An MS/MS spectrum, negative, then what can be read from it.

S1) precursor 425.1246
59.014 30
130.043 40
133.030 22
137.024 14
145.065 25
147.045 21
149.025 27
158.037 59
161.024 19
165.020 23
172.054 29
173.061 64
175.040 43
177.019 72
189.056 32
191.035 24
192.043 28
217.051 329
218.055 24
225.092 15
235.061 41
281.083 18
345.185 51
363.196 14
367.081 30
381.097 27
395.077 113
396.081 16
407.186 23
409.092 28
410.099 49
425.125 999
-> The ion is C23H21O8-. (p = 1.00). CE 27.5.
Annotated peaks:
  m/z 425.125 precursor
  m/z 395.077 C21H15O8- loss of C2H6
  m/z 281.083 C17H13O4-
  m/z 235.061 C12H11O5-
  m/z 225.092 C15H13O2-
  m/z 217.051 C12H9O4-
  m/z 191.035 C10H7O4-
  m/z 189.056 C11H9O3-
  m/z 177.019 C9H5O4-
  m/z 175.040 C10H7O3-
  m/z 173.061 C11H9O2-
  m/z 165.020 C8H5O4-
  m/z 161.024 C9H5O3-
  m/z 158.037 C10H6O2-•
  m/z 149.025 C8H5O3-
  m/z 147.045 C9H7O2-
  m/z 145.065 C10H9O-
  m/z 137.024 C7H5O3-
  m/z 133.030 C8H5O2-
  m/z 130.043 C9H6O-•
  m/z 59.014 C2H3O2-

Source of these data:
Organism listed for the study: Amorpha fruticosa
Mass spectrometer: Q Exactive
Project: Reference metabolome of Amorpha fruticosa, several tissues, redundant spectra removed
